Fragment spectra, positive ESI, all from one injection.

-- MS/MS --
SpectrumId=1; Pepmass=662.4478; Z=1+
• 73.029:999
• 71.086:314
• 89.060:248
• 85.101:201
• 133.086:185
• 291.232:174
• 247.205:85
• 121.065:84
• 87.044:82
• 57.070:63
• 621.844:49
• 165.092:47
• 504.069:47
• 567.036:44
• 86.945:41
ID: Ion C34H64NO11+, likely [M+NH4]+ of C34H60O11; structure open. Likely class: Benzene and substituted derivatives. (p = 0.90). RT = 10.6 min.
Assigned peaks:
- 57.070 = C4H9+
- 71.086 = C5H11+
- 73.029 = C3H5O2+
- 85.101 = C6H13+
- 87.044 = C4H7O2+
- 89.060 = C4H9O2+
- 121.065 = C8H9O+
- 133.086 = C6H13O3+
- 247.205 = C17H27O+
- 291.232 = C19H31O2+
Ranked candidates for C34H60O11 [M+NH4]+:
- CCCCCCCCCc1ccc(OCCOCCOCCOCCOCCOCCOCCOCCOCCOC=O)cc1 (in silico): 0.14
- CCCCCCCCCc1ccc(OCCOCCOCCOCCOCCOCCOCCOCCOCCC(=O)O)cc1: 0.13
- CCCCCCCCCc1ccc(OCCOCCOCCOCCOCCOCCOCCOCCOCC(=O)OC)cc1: 0.05
- not listed: 0.68

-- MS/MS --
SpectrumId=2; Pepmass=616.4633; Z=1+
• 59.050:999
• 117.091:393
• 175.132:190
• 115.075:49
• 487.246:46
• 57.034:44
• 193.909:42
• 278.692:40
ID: PPG (10), CC(O)COC(C)COC(C)COC(C)COC(C)COC(C)COC(C)COC(C)COC(C)COC(C)CO or a close isomer (C30H62O11, [M+NH4]+). (p = 0.99). RT = 10.4 min.
Assigned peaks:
- 57.034 = C3H5O+
- 59.050 = C3H7O+
- 115.075 = C6H11O2+
- 117.091 = C6H13O2+
- 175.132 = C9H19O3+
Ranked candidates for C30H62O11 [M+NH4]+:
- PPG (10), CC(O)COC(C)COC(C)COC(C)COC(C)COC(C)COC(C)COC(C)COC(C)COC(C)CO: 0.41
- CC(O)COC(C)COC(C)COC(C)COC(C)COCC(C)OCC(C)OCC(C)OCC(C)OCC(C)O: 0.06
- not listed: 0.53

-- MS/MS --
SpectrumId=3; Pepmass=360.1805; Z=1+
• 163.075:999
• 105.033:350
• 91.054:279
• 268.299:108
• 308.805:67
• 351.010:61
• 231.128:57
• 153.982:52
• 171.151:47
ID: Ion formula C20H26NO5+; adduct and structure open. (p = 0.99). RT = 2.6 min.
Assigned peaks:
- 91.054 = C7H7+
- 105.033 = C7H5O+
- 163.075 = C10H11O2+

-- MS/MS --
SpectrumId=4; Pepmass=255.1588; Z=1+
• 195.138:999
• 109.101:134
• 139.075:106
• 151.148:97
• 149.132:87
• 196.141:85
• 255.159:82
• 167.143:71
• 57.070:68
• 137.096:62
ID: Ion C14H23O4+, likely [M+H]+ of C14H22O4; structure open. (p = 0.91). RT = 10.3 min.
Assigned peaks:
- 57.070 = C4H9+
- 109.101 = C8H13+
- 137.096 = C9H13O+
- 139.075 = C8H11O2+
- 149.132 = C11H17+
- 151.148 = C11H19+
- 167.143 = C11H19O+ (C3H4O3 lost)
- 195.138 = C12H19O2+ (C2H4O2 lost)
- 255.159 = C14H23O4+ precursor

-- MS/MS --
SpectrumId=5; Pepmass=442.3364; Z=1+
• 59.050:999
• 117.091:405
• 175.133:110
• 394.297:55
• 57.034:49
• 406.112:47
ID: PPG (7), CC(O)COC(C)COC(C)COC(C)COC(C)COC(C)COC(C)CO or a close isomer (C21H44O8, [M+NH4]+). (p = 0.95). RT = 10.2 min.
Assigned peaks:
- 57.034 = C3H5O+
- 59.050 = C3H7O+
- 117.091 = C6H13O2+
- 175.133 = C9H19O3+
Ranked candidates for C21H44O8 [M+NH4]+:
- PPG (7), CC(O)COC(C)COC(C)COC(C)COC(C)COC(C)COC(C)CO: 0.42
- CC(O)COCC(C)OCC(C)OCC(C)OCC(C)OCC(C)OCC(C)O: 0.03
- not listed: 0.55

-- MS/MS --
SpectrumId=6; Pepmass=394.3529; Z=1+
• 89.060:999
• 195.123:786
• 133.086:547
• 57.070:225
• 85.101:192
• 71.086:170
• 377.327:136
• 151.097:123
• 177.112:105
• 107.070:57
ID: Ion C21H48NO5+, likely [M+NH4]+ of C21H44O5; structure open. (p = 0.98). RT = 10.7 min.
Assigned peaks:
- 57.070 = C4H9+
- 71.086 = C5H11+
- 85.101 = C6H13+
- 107.070 = C4H11O3+
- 151.097 = C6H15O4+
- 195.123 = C8H19O5+
- 377.327 = C21H45O5+ (NH3 lost)
Ranked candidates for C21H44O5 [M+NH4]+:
- 2-[2-[2-(2-tridecoxyethoxy)ethoxy]ethoxy]ethanol, CCCCCCCCCCCCCOCCOCCOCCOCCO: 0.30
- 2-[2-[2-[2-(11-methyldodecoxy)ethoxy]ethoxy]ethoxy]ethanol, CC(C)CCCCCCCCCCOCCOCCOCCOCCO: 0.05
- not listed: 0.65

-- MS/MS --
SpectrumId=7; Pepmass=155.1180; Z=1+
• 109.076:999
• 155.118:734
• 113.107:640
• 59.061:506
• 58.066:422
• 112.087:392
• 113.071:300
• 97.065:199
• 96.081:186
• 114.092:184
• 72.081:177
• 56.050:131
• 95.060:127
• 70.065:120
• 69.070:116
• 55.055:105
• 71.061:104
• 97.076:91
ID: Ion formula C8H15N2O+; adduct and structure open. (p = 0.99). RT = 5.7 min.
Assigned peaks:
- 55.055 = C4H7+
- 56.050 = C3H6N+ (C5H9NO lost)
- 58.066 = C3H8N+ (C5H7NO lost)
- 59.061 = C2H7N2+ (C6H8O lost)
- 69.070 = C5H9+ (C3H6N2O lost)
- 70.065 = C4H8N+ (C4H7NO lost)
- 71.061 = C3H7N2+ (C5H8O lost)
- 72.081 = C4H10N+ (C4H5NO lost)
- 95.060 = C5H7N2+ (C3H8O lost)
- 96.081 = C6H10N+ (C2H5NO lost)
- 97.065 = C6H9O+ (C2H6N2 lost)
- 97.076 = C5H9N2+ (C3H6O lost)
- 109.076 = C6H9N2+ (C2H6O lost)
- 113.071 = C5H9N2O+ (C3H6 lost)
- 113.107 = C6H13N2+ (C2H2O lost)
- 114.092 = C6H12NO+ (C2H3N lost)
- 155.118 = C8H15N2O+ precursor

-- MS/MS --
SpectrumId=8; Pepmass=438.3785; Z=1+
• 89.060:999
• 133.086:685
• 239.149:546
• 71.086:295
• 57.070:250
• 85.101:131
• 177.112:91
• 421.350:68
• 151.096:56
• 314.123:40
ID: Ion C23H52NO6+, likely [M+NH4]+ of C23H48O6; structure open. Likely class: Organooxygen compounds. (p = 0.98). RT = 10.7 min.
Assigned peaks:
- 57.070 = C4H9+
- 71.086 = C5H11+
- 85.101 = C6H13+
- 151.096 = C6H15O4+
- 239.149 = C10H23O6+
Ranked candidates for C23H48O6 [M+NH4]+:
- 2-[2-[2-[2-(2-tridecoxyethoxy)ethoxy]ethoxy]ethoxy]ethanol, CCCCCCCCCCCCCOCCOCCOCCOCCOCCO: 0.30
- not listed: 0.70

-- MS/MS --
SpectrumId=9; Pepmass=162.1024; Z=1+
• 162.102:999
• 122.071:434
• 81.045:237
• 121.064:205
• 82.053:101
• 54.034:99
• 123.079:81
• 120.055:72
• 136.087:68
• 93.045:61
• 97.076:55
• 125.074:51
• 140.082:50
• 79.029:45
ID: Best ion formula, uncertain: C9H12N3+. (p = 0.87). RT = 2.9 min.
Assigned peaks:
- 54.034 = C3H4N+
- 79.029 = C4H3N2+ (C5H9N lost)
- 81.045 = C4H5N2+ (C5H7N lost)
- 93.045 = C5H5N2+ (C4H7N lost)
- 97.076 = C5H9N2+ (C4H3N lost)
- 120.055 = C6H6N3+ (C3H6 lost)
- 121.064 = C6H7N3+•
- 122.071 = C6H8N3+ (C3H4 lost)
- 123.079 = C6H9N3+•
- 136.087 = C7H10N3+ (C2H2 lost)
- 162.102 = C9H12N3+ precursor

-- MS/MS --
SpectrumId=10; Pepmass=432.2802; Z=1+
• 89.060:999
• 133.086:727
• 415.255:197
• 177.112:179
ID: Nonaethylene glycol, OCCOCCOCCOCCOCCOCCOCCOCCOCCO or a close isomer (C18H38O10, [M+NH4]+). (p = 0.93). RT = 1.9 min.
Assigned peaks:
- 89.060 = C4H9O2+
- 133.086 = C6H13O3+
- 177.112 = C8H17O4+
- 415.255 = C18H39O10+ (NH3 lost)
Ranked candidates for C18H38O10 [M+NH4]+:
- Nonaethylene glycol, OCCOCCOCCOCCOCCOCCOCCOCCOCCO: 0.43
- not listed: 0.57

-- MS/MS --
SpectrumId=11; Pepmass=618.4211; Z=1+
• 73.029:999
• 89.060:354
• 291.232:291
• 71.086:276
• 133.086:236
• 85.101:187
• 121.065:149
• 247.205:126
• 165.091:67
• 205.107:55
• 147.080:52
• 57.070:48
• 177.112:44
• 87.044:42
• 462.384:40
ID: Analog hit: Nonoxynol-9 | CCCCCCCCCc1ccc(OCCOCCOCCOCCOCCOCCOCCOCCOCCO)cc1 | [M+NH4]+ | delta -16.0313 | -CH4. Ion C32H60NO10+, neutral C32H56O10. Treat the relationship as a lead only. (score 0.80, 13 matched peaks). RT = 10.7 min.
Assigned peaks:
- 57.070 = C4H9+
- 71.086 = C5H11+
- 73.029 = C3H5O2+
- 85.101 = C6H13+
- 87.044 = C4H7O2+
- 89.060 = C4H9O2+
- 121.065 = C8H9O+
- 133.086 = C6H13O3+
- 147.080 = C10H11O+
- 165.091 = C10H13O2+
- 177.112 = C8H17O4+
- 205.107 = C9H17O5+
- 247.205 = C17H27O+
- 291.232 = C19H31O2+

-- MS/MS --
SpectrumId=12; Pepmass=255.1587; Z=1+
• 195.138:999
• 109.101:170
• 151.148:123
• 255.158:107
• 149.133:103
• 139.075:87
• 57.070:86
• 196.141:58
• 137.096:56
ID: Ion C14H23O4+, likely [M+H]+ of C14H22O4; structure open. (p = 0.90). RT = 2.3 min.
Assigned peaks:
- 57.070 = C4H9+
- 109.101 = C8H13+
- 137.096 = C9H13O+
- 139.075 = C8H11O2+
- 149.133 = C11H17+
- 151.148 = C11H19+
- 195.138 = C12H19O2+ (C2H4O2 lost)
- 255.158 = C14H23O4+ precursor

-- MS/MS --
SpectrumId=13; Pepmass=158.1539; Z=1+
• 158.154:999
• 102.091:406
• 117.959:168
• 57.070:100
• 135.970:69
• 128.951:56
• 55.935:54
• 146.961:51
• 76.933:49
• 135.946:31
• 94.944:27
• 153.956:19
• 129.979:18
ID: Ion C9H20NO+, likely [M+H]+ of C9H19NO; structure open. (p = 0.93). RT = 2.3 min.
Assigned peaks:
- 57.070 = C4H9+
- 102.091 = C5H12NO+ (C4H8 lost)
- 158.154 = C9H20NO+ precursor

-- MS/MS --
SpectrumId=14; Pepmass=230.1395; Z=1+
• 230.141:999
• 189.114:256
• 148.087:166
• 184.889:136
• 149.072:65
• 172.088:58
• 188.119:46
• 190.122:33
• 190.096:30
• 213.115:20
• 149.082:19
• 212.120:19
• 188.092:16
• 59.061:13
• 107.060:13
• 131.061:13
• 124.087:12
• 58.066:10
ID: Ion formula C12H16N5+; adduct and structure open. (p = 0.94). RT = 5.8 min.
Assigned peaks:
- 58.066 = C3H8N+
- 59.061 = C2H7N2+
- 107.060 = C6H7N2+
- 124.087 = C6H10N3+
- 131.061 = C8H7N2+ (C4H9N3 lost)
- 148.087 = C8H10N3+ (C4H6N2 lost)
- 149.082 = C7H9N4+ (C5H7N lost)
- 172.088 = C10H10N3+ (C2H6N2 lost)
- 189.114 = C10H13N4+ (C2H3N lost)
- 190.122 = C10H14N4+•
- 230.141 = C12H16N5+ precursor

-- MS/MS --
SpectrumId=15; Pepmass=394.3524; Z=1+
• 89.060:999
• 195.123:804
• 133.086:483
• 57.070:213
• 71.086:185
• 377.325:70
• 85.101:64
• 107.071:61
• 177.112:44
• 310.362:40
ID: Ion C21H48NO5+, likely [M+NH4]+ of C21H44O5; structure open. (p = 0.98). RT = 2.7 min.
Assigned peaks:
- 57.070 = C4H9+
- 71.086 = C5H11+
- 85.101 = C6H13+
- 107.071 = C4H11O3+
- 195.123 = C8H19O5+
- 377.325 = C21H45O5+ (NH3 lost)
Ranked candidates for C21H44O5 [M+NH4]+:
- 2-[2-[2-(2-tridecoxyethoxy)ethoxy]ethoxy]ethanol, CCCCCCCCCCCCCOCCOCCOCCOCCO: 0.30
- 2-[2-[2-[2-(11-methyldodecoxy)ethoxy]ethoxy]ethoxy]ethanol, CC(C)CCCCCCCCCCOCCOCCOCCOCCO: 0.05
- not listed: 0.65

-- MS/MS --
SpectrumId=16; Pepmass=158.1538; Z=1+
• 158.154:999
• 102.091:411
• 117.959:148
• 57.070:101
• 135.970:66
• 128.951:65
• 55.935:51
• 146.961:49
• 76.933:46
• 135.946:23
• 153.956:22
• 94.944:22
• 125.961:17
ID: Ion C9H20NO+, likely [M+H]+ of C9H19NO; structure open. (p = 0.93). RT = 10.3 min.
Assigned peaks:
- 57.070 = C4H9+
- 102.091 = C5H12NO+ (C4H8 lost)
- 158.154 = C9H20NO+ precursor

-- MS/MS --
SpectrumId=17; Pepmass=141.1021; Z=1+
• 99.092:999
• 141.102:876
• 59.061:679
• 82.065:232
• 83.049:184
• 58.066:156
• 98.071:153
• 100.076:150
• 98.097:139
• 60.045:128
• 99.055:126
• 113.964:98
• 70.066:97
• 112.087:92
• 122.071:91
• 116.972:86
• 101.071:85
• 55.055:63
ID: Ion formula C7H13N2O+; adduct and structure open. (p = 1.00). RT = 5.7 min.
Assigned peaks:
- 55.055 = C4H7+ (C3H6N2O lost)
- 58.066 = C3H8N+ (C4H5NO lost)
- 59.061 = C2H7N2+ (C5H6O lost)
- 60.045 = C2H6NO+ (C5H7N lost)
- 70.066 = C4H8N+ (C3H5NO lost)
- 82.065 = C5H8N+ (C2H5NO lost)
- 83.049 = C5H7O+ (C2H6N2 lost)
- 98.097 = C6H12N+ (HNCO lost)
- 99.055 = C4H7N2O+ (C3H6 lost)
- 99.092 = C5H11N2+ (C2H2O lost)
- 100.076 = C5H10NO+ (C2H3N lost)
- 101.071 = C4H9N2O+ (C3H4 lost)
- 141.102 = C7H13N2O+ precursor

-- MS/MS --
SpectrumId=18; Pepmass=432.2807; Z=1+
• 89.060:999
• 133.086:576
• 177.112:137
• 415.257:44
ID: Nonaethylene glycol, OCCOCCOCCOCCOCCOCCOCCOCCOCCO or a close isomer (C18H38O10, [M+NH4]+). (p = 0.94). RT = 9.9 min.
Assigned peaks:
- 89.060 = C4H9O2+
- 133.086 = C6H13O3+
- 177.112 = C8H17O4+
Ranked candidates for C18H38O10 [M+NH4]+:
- Nonaethylene glycol, OCCOCCOCCOCCOCCOCCOCCOCCOCCO: 0.44
- not listed: 0.56

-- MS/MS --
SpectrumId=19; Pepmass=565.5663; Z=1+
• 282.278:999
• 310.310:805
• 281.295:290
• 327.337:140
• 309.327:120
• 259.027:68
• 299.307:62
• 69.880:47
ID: Ion C36H73N2O2+, likely [M+H]+ of C36H72N2O2; structure open. Likely class: Fatty Acyls. (p = 0.99). RT = 3.8 min.
Assigned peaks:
- 281.295 = C18H37N2+
- 282.278 = C18H36NO+
- 299.307 = C18H39N2O+
- 309.327 = C20H41N2+
- 310.310 = C20H40NO+
- 327.337 = C20H43N2O+
Ranked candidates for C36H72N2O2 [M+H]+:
- N-[2-(hexadecanoylamino)ethyl]octadecanamide, CCCCCCCCCCCCCCCCCC(=O)NCCNC(=O)CCCCCCCCCCCCCCC: 0.61
- not listed: 0.39

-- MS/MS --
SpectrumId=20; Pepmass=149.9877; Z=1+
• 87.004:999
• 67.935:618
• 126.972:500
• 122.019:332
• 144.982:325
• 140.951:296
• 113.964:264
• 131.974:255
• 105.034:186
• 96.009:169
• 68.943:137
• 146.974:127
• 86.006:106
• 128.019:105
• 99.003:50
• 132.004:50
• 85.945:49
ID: Unknown. RT = 2.1 min

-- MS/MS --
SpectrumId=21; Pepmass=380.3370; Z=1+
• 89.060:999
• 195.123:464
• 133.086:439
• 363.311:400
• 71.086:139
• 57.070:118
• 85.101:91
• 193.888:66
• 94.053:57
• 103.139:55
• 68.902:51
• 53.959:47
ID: 3,6,9,12-Tetraoxatetracosan-1-ol, CCCCCCCCCCCCOCCOCCOCCOCCO or a close isomer (C20H42O5, [M+NH4]+). (p = 0.95). RT = 10.7 min.
Assigned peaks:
- 57.070 = C4H9+
- 71.086 = C5H11+
- 85.101 = C6H13+
- 195.123 = C8H19O5+
- 363.311 = C20H43O5+ (NH3 lost)
Ranked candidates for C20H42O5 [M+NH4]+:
- 3,6,9,12-Tetraoxatetracosan-1-ol, CCCCCCCCCCCCOCCOCCOCCOCCO: 0.39
- 2-[2-[2-[2-(5-methylundecoxy)ethoxy]ethoxy]ethoxy]ethanol, CCCCCCC(C)CCCCOCCOCCOCCOCCO: 0.05
- not listed: 0.56

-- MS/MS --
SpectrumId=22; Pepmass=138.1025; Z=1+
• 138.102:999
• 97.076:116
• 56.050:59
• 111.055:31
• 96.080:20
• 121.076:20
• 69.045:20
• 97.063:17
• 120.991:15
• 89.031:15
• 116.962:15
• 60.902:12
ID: Ion formula C7H12N3+; adduct and structure open. (p = 1.00). RT = 5.7 min.
Assigned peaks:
- 56.050 = C3H6N+ (C4H6N2 lost)
- 69.045 = C3H5N2+ (C4H7N lost)
- 96.080 = C6H10N+ (CH2N2 lost)
- 97.076 = C5H9N2+ (C2H3N lost)
- 121.076 = C7H9N2+ (NH3 lost)
- 138.102 = C7H12N3+ precursor

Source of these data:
Mass spectrometer: Q Exactive
Run type: blank
Method: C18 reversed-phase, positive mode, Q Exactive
Data set: SEED - - part 1 Jan 2018
Tags: SEED, Human
